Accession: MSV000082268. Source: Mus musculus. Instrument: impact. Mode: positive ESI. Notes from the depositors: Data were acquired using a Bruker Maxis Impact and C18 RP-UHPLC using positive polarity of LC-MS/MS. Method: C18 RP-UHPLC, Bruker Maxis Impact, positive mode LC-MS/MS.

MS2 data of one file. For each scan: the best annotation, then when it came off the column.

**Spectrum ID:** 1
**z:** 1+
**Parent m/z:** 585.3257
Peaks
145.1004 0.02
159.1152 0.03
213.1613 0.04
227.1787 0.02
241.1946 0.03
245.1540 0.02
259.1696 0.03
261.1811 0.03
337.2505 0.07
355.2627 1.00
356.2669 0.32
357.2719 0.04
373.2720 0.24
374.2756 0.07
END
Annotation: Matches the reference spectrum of Cholic acid glucuronide. Formula C30H48O11, ion [M+H]+, structure CC(CCC(=O)O)C1CCC2C3C(O)CC4CC(OC5OC(C(=O)O)C(O)C(O)C5O)CCC4(C)C3CC(O)C12C. No standard was run, so an isomer is possible. tR 4.7 min.
Peak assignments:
- 145.1004 = C11H13+
- 159.1152 = C12H15+
- 227.1787 = C17H23+
- 241.1946 = C18H25+
- 355.2627 = C24H35O2+
- 373.2720 = C24H37O3+

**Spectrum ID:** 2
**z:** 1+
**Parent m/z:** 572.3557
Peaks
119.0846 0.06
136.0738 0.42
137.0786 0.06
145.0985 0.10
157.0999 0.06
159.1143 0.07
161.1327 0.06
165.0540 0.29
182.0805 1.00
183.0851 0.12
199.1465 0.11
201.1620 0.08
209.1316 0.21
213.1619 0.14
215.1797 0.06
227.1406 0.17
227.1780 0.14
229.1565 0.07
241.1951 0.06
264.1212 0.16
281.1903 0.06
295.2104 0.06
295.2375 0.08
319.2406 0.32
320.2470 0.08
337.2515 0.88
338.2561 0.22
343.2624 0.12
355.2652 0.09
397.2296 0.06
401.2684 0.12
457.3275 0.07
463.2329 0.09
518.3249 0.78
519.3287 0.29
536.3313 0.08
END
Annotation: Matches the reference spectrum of Tyr-CA. Formula C33H49NO7, ion [M+H]+, structure CC(CCC(=O)NC(Cc1ccc(O)cc1)C(=O)O)C1CCC2C3C(O)CC4CC(O)CCC4(C)C3CC(O)C12C. tR 5.0 min.
Peak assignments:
- 157.0999 = C12H13+
- 165.0540 = C9H9O3+
- 182.0805 = C9H12NO3+
- 199.1465 = C15H19+
- 209.1316 = C16H17+
- 213.1619 = C16H21+
- 227.1780 = C17H23+
- 264.1212 = C14H18NO4+
- 295.2104 = C14H31O6+
- 319.2406 = C24H31+
- 337.2515 = C24H33O+
- 518.3249 = C33H44NO4+ (3 H2O lost)

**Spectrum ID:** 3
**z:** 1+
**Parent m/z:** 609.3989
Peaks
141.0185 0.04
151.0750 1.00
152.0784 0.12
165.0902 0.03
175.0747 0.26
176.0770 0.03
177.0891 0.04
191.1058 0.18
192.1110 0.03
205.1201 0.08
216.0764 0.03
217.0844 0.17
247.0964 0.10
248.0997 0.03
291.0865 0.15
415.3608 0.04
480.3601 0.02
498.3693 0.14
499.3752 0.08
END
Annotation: C34H57O9+; most likely C34H56O9 as [M+H]+. No structure assigned. tR 7.3 min.
Peak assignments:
- 151.0750 = C9H11O2+
- 175.0747 = C11H11O2+
- 191.1058 = C12H15O2+
- 217.0844 = C13H13O3+
- 247.0964 = C14H15O4+
- 498.3693 = C32H50O4+•
- 499.3752 = C32H51O4+ (C2H6O5 lost)

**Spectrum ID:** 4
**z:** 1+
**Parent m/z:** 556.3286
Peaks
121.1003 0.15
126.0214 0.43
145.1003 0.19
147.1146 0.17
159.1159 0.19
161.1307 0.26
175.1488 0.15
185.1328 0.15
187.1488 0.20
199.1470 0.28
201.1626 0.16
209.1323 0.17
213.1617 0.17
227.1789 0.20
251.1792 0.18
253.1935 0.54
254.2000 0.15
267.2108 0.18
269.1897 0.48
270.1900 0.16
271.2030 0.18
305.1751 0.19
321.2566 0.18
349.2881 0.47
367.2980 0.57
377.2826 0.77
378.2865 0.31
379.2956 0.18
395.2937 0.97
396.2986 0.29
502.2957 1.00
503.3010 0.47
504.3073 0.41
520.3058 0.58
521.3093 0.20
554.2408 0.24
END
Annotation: C29H50NO7S+; most likely C29H49NO7S as [M+H]+. No structure assigned. tR 4.6 min.
Ranked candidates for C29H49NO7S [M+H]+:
- 7% CC(=CCCC(C)C1CCC2C3C(O)C(O)C4CC(O)CCC4(C)C3CCC12C)C(=O)NCCS(=O)(=O)O (in silico)
- 3% CC(CCCC(C)C1CCC2C3C(=O)CC4CC(O)CCC4(C)C3CC(O)C12C)C(=O)NCCS(=O)(=O)O (in silico)
- 90% none of these
Peak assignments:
- 121.1003 = C9H13+
- 126.0214 = C2H8NO3S+
- 145.1003 = C11H13+
- 159.1159 = C12H15+
- 161.1307 = C12H17+
- 199.1470 = C15H19+
- 201.1626 = C15H21+
- 209.1323 = C16H17+
- 213.1617 = C16H21+
- 227.1789 = C17H23+
- 251.1792 = C19H23+
- 253.1935 = C19H25+
- 269.1897 = C19H25O+
- 305.1751 = C21H23NO+•
- 349.2881 = C26H37+
- 367.2980 = C26H39O+ (C3H11NO6S lost)
- 377.2826 = C27H37O+ (C2H13NO6S lost)
- 395.2937 = C27H39O2+ (C2H11NO5S lost)
- 502.2957 = C29H44NO4S+ (3 H2O lost)
- 520.3058 = C29H46NO5S+ (2 H2O lost)

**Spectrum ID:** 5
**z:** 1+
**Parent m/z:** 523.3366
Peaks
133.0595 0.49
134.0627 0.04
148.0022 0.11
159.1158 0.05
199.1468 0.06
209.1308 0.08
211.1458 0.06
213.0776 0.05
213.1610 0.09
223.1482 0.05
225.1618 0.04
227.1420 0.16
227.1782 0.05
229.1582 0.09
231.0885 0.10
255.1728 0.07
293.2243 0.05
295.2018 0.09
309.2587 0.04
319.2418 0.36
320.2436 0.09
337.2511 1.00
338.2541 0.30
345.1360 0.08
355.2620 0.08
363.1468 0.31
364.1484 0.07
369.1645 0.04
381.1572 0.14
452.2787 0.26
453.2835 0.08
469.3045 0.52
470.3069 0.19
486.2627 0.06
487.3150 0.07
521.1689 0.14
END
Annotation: Level 3: C28H46N2O7 | [M+H]+ | Asn-CA or isomer | CC(CCC(=O)NC(CC(N)=O)C(=O)O)C1CCC2C3C(O)CC4CC(O)CCC4(C)C3CC(O)C12C. tR 4.5 min.
Peak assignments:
- 133.0595 = C4H9N2O3+
- 159.1158 = C12H15+
- 199.1468 = C15H19+
- 209.1308 = C16H17+
- 225.1618 = C17H21+
- 227.1420 = C16H19O+
- 227.1782 = C17H23+
- 229.1582 = C16H21O+
- 255.1728 = C18H23O+
- 355.2620 = C24H35O2+ (C4H12N2O5 lost)
- 452.2787 = C28H38NO4+ (H9NO3 lost)
- 469.3045 = C28H41N2O4+ (3 H2O lost)
- 487.3150 = C28H43N2O5+ (2 H2O lost)

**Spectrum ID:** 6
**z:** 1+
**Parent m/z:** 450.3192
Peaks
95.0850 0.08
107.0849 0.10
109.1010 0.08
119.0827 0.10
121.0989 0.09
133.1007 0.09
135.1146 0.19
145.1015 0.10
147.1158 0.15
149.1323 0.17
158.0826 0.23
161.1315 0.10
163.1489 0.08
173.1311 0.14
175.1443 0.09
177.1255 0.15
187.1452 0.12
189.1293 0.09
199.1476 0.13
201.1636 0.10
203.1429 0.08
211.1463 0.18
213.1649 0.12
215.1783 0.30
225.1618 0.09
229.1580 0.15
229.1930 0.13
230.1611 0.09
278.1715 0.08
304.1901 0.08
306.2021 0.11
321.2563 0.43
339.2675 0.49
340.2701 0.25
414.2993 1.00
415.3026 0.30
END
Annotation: C26H43NO5, seen as [M+H]+. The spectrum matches glycodeoxycholic acid, C(=O)(O)CNC(=O)CCC(C)C1CCC2C3CCC4CC(O)CCC4(C)C3CC(O)C12C (MSI level 2). tR 5.4 min.
Peak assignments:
- 107.0849 = C8H11+
- 109.1010 = C8H13+
- 133.1007 = C10H13+
- 147.1158 = C11H15+
- 149.1323 = C11H17+
- 161.1315 = C12H17+
- 173.1311 = C13H17+
- 177.1255 = C12H17O+
- 199.1476 = C15H19+
- 201.1636 = C15H21+
- 203.1429 = C14H19O+
- 211.1463 = C16H19+
- 215.1783 = C16H23+
- 225.1618 = C17H21+
- 229.1580 = C16H21O+
- 229.1930 = C17H25+
- 304.1901 = C18H26NO3+ (C8H18O2 lost)
- 321.2563 = C24H33+ (C2H11NO5 lost)
- 339.2675 = C24H35O+ (C2H9NO4 lost)
- 414.2993 = C26H40NO3+ (2 H2O lost)

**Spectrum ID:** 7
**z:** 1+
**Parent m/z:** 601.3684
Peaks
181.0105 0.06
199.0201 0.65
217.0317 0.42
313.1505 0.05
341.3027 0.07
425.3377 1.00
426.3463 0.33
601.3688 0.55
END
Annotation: The ion is C33H54NaO8+. Another ion of the same compound would help confirm this. tR 6.8 min.
Peak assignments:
- 181.0105 = C6H6NaO5+
- 199.0201 = C6H8NaO6+
- 217.0317 = C6H10NaO7+
- 341.3027 = C21H41O3+
- 425.3377 = C27H46NaO2+ (C6H8O6 lost)
- 601.3688 = precursor

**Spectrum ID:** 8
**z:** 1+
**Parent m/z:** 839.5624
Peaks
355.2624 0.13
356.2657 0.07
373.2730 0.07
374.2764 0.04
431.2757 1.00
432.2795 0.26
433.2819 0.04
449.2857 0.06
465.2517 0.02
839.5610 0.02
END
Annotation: The ion is C48H80NaO10+. Class: Steroids and steroid derivatives. tR 5.2 min.
Peak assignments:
- 355.2624 = C24H35O2+
- 373.2730 = C24H37O3+
- 839.5610 = precursor
